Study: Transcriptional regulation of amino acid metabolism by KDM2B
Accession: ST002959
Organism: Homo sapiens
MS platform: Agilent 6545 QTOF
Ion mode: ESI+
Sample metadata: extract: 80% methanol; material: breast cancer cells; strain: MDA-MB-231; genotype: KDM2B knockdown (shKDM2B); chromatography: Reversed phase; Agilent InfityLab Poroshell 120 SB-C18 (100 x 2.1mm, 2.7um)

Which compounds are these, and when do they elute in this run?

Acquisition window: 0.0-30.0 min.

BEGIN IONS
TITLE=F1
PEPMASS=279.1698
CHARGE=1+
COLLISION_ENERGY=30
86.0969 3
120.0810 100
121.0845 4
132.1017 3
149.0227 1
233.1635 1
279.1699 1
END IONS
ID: Neutral formula C15H22N2O3 ([M+H]+); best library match H-Phe-Leu-OH, SMILES CC(C)CC(NC(=O)C(N)Cc1ccccc1)C(=O)O. Alternative with the same formula: Phenylalanylisoleucine (CCC(C)C(NC(=O)C(N)Cc1ccccc1)C(=O)O). Class: Organic acids and derivatives > Carboxylic acids and derivatives. tR 7.9 min.
Annotated peaks: 86.0969 C5H12N+ (C10H11NO3 lost); 120.0810 C8H10N+ (C7H13NO3 lost); 132.1017 C6H14NO2+ (C9H9NO lost); 279.1699 precursor

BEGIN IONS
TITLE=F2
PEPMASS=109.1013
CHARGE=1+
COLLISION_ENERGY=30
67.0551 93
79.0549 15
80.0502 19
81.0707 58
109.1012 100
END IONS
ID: Ion formula C8H13+; adduct and structure open. Confidence 1.00. tR 7.2 min.
Annotated peaks: 67.0551 C5H7+ (C3H6 lost); 79.0549 C6H7+ (C2H6 lost); 81.0707 C6H9+ (C2H4 lost); 109.1012 precursor

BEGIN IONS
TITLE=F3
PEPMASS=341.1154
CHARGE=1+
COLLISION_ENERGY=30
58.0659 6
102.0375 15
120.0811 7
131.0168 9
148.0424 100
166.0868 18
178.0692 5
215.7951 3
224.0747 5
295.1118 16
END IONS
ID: C15H21N2O5S+; most likely C15H20N2O5S as [M+H]+. No structure assigned. Class: Carboxylic acids and derivatives. Confidence 1.00. tR 7.8 min.
Possible structures for C15H20N2O5S [M+H]+ (probability): CC(NC(CS)C(=O)O)C(=O)NC(Cc1ccccc1)C(=O)O (in silico) 0.07; CC(NC(CS)C(=O)NC(Cc1ccccc1)C(=O)O)C(=O)O (in silico) 0.06; something else 0.87
Annotated peaks: 58.0659 C3H8N+; 102.0375 C4H8NS+; 120.0811 C8H10N+; 131.0168 C5H7O2S+; 148.0424 C5H10NO2S+ (C10H11NO3 lost); 166.0868 C9H12NO2+ (C6H9NO3S lost); 178.0692 C10H12NS+ (C5H9NO5 lost); 224.0747 C11H14NO2S+ (C4H7NO3 lost); 295.1118 C14H19N2O3S+ (CH2O2 lost)

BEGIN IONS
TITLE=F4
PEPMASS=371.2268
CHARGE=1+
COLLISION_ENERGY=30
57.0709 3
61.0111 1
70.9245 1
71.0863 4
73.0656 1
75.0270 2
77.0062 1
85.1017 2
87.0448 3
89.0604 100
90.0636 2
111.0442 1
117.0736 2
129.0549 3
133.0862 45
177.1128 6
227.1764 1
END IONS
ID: C16H34O9, seen as [M+H]+; assigned to Octaethylene glycol, OCCOCCOCCOCCOCCOCCOCCOCCO. Class: Organooxygen compounds. Confidence 0.91. tR 7.4 min.
Possible structures for C16H34O9 [M+H]+ (probability): Octaethylene glycol, OCCOCCOCCOCCOCCOCCOCCOCCO 0.91; something else 0.09
Annotated peaks: 89.0604 C4H9O2+; 133.0862 C6H13O3+; 177.1128 C8H17O4+ (C8H18O5 lost)

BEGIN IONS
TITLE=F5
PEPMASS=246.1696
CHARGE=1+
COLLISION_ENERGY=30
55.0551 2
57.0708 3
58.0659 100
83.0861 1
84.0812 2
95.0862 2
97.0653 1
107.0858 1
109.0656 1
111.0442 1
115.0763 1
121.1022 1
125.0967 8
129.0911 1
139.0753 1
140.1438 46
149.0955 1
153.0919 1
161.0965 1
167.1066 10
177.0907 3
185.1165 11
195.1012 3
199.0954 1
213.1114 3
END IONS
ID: Ion formula C12H24NO4+; adduct and structure open. Confidence 0.98. tR 7.9 min.
Annotated peaks: 58.0659 C3H8N+ (C9H16O4 lost); 125.0967 C8H13O+ (C4H11NO3 lost); 140.1438 C9H18N+ (C3H6O4 lost); 167.1066 C10H15O2+ (C2H9NO2 lost)

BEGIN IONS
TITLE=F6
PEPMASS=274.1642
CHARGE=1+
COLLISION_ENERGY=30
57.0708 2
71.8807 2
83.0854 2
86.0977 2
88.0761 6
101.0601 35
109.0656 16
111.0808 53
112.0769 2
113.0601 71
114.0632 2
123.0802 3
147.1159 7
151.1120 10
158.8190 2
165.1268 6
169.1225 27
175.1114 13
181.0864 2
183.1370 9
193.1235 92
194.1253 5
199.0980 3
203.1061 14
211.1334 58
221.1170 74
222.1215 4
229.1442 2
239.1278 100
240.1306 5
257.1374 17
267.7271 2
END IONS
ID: Ion formula C13H24NO5+; adduct and structure open. Confidence 1.00. tR 8.0 min.
Annotated peaks: 101.0601 C5H9O2+ (C8H15NO3 lost); 109.0656 C7H9O+ (C6H15NO4 lost); 111.0808 C7H11O+ (C6H13NO4 lost); 113.0601 C6H9O2+ (C7H15NO3 lost); 151.1120 C10H15O+ (C3H9NO4 lost); 169.1225 C10H17O2+ (C3H7NO3 lost); 175.1114 C12H15O+ (CH9NO4 lost); 193.1235 C12H17O2+ (CH7NO3 lost); 211.1334 C12H19O3+ (CH5NO2 lost); 221.1170 C13H17O3+ (2 H2O + NH3 lost); 239.1278 C13H19O4+ (H2O + NH3 lost)

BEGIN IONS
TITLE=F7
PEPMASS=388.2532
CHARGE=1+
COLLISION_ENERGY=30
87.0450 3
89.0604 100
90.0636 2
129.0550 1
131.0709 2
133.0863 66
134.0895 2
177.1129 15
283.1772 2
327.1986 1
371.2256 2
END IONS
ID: C16H34O9, seen as [M+NH4]+; assigned to Octaethylene glycol, OCCOCCOCCOCCOCCOCCOCCOCCO. Class: Organooxygen compounds. Confidence 0.91. tR 7.6 min.
Possible structures for C16H34O9 [M+NH4]+ (probability): Octaethylene glycol, OCCOCCOCCOCCOCCOCCOCCOCCO 0.91; something else 0.09
Annotated peaks: 89.0604 C4H9O2+; 133.0863 C6H13O3+; 177.1129 C8H17O4+

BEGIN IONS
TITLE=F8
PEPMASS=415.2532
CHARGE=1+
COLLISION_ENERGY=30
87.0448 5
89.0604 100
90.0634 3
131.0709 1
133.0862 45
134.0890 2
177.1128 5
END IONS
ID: Level 3: C18H38O10 | [M+H]+ | Nonaethylene glycol or isomer | OCCOCCOCCOCCOCCOCCOCCOCCOCCO. Class: Organic oxygen compounds > Organooxygen compounds. tR 7.9 min.
Annotated peaks: 87.0448 C4H7O2+; 89.0604 C4H9O2+; 131.0709 C6H11O3+; 133.0862 C6H13O3+; 177.1128 C8H17O4+

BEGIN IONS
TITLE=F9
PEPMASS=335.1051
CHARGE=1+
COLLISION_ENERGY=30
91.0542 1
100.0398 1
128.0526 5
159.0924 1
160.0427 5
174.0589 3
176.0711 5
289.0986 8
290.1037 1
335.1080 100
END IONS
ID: Putatively Penicillin G (C16H18N2O4S, [M+H]+): CC1(C)SC2C(NC(=O)Cc3ccccc3)C(=O)N2C1C(=O)O. Class: Organic acids and derivatives > Carboxylic acids and derivatives. tR 7.7 min.
Annotated peaks: 100.0398 C4H6NO2+; 128.0526 C6H10NS+; 159.0924 C10H11N2+ (C6H8O4S lost); 160.0427 C6H10NO2S+ (C10H9NO2 lost); 174.0589 C7H12NO2S+ (C9H7NO2 lost); 176.0711 C10H10NO2+ (C6H9NO2S lost); 335.1080 precursor

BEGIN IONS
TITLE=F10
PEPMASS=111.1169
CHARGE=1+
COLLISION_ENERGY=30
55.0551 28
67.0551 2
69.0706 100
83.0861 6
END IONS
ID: Ion formula C8H15+; adduct and structure open. Confidence 1.00. tR 8.2 min.
Annotated peaks: 55.0551 C4H7+ (C4H8 lost); 69.0706 C5H9+ (C3H6 lost); 83.0861 C6H11+ (C2H4 lost)

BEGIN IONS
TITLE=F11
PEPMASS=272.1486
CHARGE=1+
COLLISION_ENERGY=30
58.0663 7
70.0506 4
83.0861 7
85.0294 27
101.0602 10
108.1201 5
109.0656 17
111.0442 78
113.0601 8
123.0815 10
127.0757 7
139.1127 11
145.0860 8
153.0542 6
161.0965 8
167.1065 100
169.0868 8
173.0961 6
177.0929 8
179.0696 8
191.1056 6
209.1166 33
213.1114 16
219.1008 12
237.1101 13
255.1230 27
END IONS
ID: C13H22NO5+; most likely C13H18O5 as [M+NH4]+. No structure assigned. Confidence 0.95. tR 7.5 min.
Annotated peaks: 83.0861 C6H11+ (C7H11NO5 lost); 85.0294 C4H5O2+ (C9H17NO3 lost); 101.0602 C5H9O2+ (C8H13NO3 lost); 109.0656 C7H9O+ (C6H13NO4 lost); 111.0442 C6H7O2+ (C7H15NO3 lost); 113.0601 C6H9O2+ (C7H13NO3 lost); 123.0815 C8H11O+ (C5H11NO4 lost); 127.0757 C7H11O2+ (C6H11NO3 lost); 139.1127 C9H15O+ (C4H7NO4 lost); 145.0860 C7H13O3+ (C6H9NO2 lost); 153.0542 C8H9O3+ (C5H13NO2 lost); 161.0965 C11H13O+ (C2H9NO4 lost); 167.1065 C10H15O2+ (C3H7NO3 lost); 169.0868 C9H13O3+ (C4H9NO2 lost); 173.0961 C12H13O+ (CH9NO4 lost); 255.1230 C13H19O5+ (NH3 lost)

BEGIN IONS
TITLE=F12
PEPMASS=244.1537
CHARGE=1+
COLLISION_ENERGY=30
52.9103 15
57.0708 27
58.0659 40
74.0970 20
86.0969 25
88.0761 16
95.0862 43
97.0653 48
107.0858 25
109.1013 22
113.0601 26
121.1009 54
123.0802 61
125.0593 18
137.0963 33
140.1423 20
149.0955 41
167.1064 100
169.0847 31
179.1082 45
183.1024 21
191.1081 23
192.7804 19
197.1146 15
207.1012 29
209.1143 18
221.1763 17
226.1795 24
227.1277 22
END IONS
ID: Ion formula C12H22NO4+; adduct and structure open. Confidence 1.00. tR 7.5 min.
Annotated peaks: 57.0708 C4H9+ (C8H13NO4 lost); 95.0862 C7H11+ (C5H11NO4 lost); 97.0653 C6H9O+ (C6H13NO3 lost); 107.0858 C8H11+ (C4H11NO4 lost); 109.1013 C8H13+ (C4H9NO4 lost); 113.0601 C6H9O2+ (C6H13NO2 lost); 121.1009 C9H13+ (C3H9NO4 lost); 123.0802 C8H11O+ (C4H11NO3 lost); 125.0593 C7H9O2+ (C5H13NO2 lost); 137.0963 C9H13O+ (C3H9NO3 lost); 167.1064 C10H15O2+ (C2H7NO2 lost); 183.1024 C10H15O3+ (C2H7NO lost); 191.1081 C12H15O2+ (2 H2O + NH3 lost); 227.1277 C12H19O4+ (NH3 lost)

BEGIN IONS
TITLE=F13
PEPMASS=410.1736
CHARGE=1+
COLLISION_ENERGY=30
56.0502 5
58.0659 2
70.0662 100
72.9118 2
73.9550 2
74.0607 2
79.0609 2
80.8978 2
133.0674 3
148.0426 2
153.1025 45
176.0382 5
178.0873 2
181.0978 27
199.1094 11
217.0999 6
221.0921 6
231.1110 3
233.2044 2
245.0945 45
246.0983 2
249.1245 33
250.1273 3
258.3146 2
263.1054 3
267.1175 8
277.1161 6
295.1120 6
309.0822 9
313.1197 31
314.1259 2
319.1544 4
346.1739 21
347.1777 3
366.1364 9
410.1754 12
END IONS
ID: C19H28N3O5S+; most likely C19H27N3O5S as [M+H]+. No structure assigned. Class: Polypeptides. Confidence 0.99. tR 8.0 min.
Possible structures for C19H27N3O5S [M+H]+ (probability): CS(=O)CCC(NC(=O)C1CCCN1)C(=O)NC(Cc1ccccc1)C(=O)O (in silico) 0.22; something else 0.78
Annotated peaks: 56.0502 C3H6N+; 70.0662 C4H8N+; 153.1025 C8H13N2O+; 176.0382 C6H10NO3S+; 181.0978 C9H13N2O2+; 221.0921 C11H13N2O3+ (C8H15NO2S lost); 249.1245 C13H17N2O3+ (C6H11NO2S lost); 267.1175 C13H19N2O2S+ (C6H9NO3 lost); 295.1120 C14H19N2O3S+ (C5H9NO2 lost); 313.1197 C17H17N2O4+ (C2H11NOS lost); 319.1544 C18H23O5+ (CH5N3S lost); 410.1754 precursor

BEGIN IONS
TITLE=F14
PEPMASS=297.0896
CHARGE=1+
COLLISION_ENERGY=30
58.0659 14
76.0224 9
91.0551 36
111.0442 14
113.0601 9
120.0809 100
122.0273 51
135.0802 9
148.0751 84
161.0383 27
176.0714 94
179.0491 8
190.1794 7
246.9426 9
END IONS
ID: C13H17N2O4S+; most likely C13H16N2O4S as [M+H]+. No structure assigned. Class: Carboxylic acids and derivatives. Confidence 0.99. tR 8.0 min.
Possible structures for C13H16N2O4S [M+H]+ (probability): O=C(Cc1ccccc1)NCC(=O)NC(CS)C(=O)O (in silico) 0.22; something else 0.78
Annotated peaks: 58.0659 C3H8N+; 76.0224 C2H6NS+; 91.0551 C7H7+; 111.0442 C6H7O2+ (C7H10N2O2S lost); 113.0601 C6H9O2+ (C7H8N2O2S lost); 120.0809 C8H10N+ (C5H7NO4S lost); 122.0273 C3H8NO2S+ (C10H9NO2 lost); 135.0802 C9H11O+ (C4H6N2O3S lost); 148.0751 C9H10NO+ (C4H7NO3S lost); 176.0714 C10H10NO2+ (C3H7NO2S lost); 179.0491 C5H11N2O3S+ (C8H6O lost)

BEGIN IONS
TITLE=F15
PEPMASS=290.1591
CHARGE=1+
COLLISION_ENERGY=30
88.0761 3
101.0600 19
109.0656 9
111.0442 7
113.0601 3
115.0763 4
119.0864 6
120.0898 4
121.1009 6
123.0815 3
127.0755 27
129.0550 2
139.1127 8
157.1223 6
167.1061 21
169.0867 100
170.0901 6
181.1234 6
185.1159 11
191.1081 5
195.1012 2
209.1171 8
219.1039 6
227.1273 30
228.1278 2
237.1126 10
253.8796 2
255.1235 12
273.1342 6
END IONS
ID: C13H24NO6+; most likely C13H20O6 as [M+NH4]+. No structure assigned. Confidence 0.92. tR 7.3 min.
Possible structures for C13H20O6 [M+NH4]+ (probability): 6,8-dioxotridecanedioic acid, O=C(O)CCCCC(=O)CC(=O)CCCCC(=O)O 0.05; CCC1CC(=O)OC(C)CC(=O)OC(C)CC(=O)O1 0.03; CC(C)(CC(=O)CC(=O)CC(C)(C)C(=O)O)C(=O)O (in silico) 0.03; something else 0.89
Annotated peaks: 101.0600 C5H9O2+ (C8H15NO4 lost); 109.0656 C7H9O+ (C6H15NO5 lost); 111.0442 C6H7O2+ (C7H17NO4 lost); 119.0864 C9H11+ (C4H13NO6 lost); 121.1009 C9H13+ (C4H11NO6 lost); 127.0755 C7H11O2+ (C6H13NO4 lost); 139.1127 C9H15O+ (C4H9NO5 lost); 157.1223 C9H17O2+ (C4H7NO4 lost); 169.0867 C9H13O3+ (C4H11NO3 lost); 181.1234 C11H17O2+ (C2H7NO4 lost); 191.1081 C12H15O2+ (CH9NO4 lost); 209.1171 C12H17O3+ (CH7NO3 lost); 237.1126 C13H17O4+ (2 H2O + NH3 lost); 255.1235 C13H19O5+ (H2O + NH3 lost); 273.1342 C13H21O6+ (NH3 lost)

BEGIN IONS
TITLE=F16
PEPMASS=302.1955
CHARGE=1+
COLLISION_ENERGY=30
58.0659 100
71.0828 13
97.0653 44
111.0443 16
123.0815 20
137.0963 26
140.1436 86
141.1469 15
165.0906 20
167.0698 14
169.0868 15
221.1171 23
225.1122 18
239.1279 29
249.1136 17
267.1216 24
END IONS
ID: Ion formula C15H28NO5+; adduct and structure open. Confidence 0.98. tR 8.1 min.
Annotated peaks: 58.0659 C3H8N+; 97.0653 C6H9O+; 111.0443 C6H7O2+ (C9H21NO3 lost); 123.0815 C8H11O+ (C7H17NO4 lost); 137.0963 C9H13O+ (C6H15NO4 lost); 140.1436 C9H18N+ (C6H10O5 lost); 165.0906 C10H13O2+ (C5H15NO3 lost); 169.0868 C9H13O3+ (C6H15NO2 lost); 221.1171 C13H17O3+ (C2H11NO2 lost); 225.1122 C12H17O4+ (C3H11NO lost); 239.1279 C13H19O4+ (C2H9NO lost)

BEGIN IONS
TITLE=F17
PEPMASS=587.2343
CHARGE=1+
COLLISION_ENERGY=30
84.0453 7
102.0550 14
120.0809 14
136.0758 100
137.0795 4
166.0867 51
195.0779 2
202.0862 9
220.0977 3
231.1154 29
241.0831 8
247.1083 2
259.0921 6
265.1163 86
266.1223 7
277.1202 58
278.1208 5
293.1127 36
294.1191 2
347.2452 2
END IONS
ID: Ion formula C28H35N4O10+; adduct and structure open. Confidence 0.98. tR 7.2 min.
Annotated peaks: 84.0453 C4H6NO+; 102.0550 C4H8NO2+; 120.0809 C8H10N+; 136.0758 C8H10NO+; 166.0867 C9H12NO2+; 202.0862 C12H12NO2+; 241.0831 C10H13N2O5+
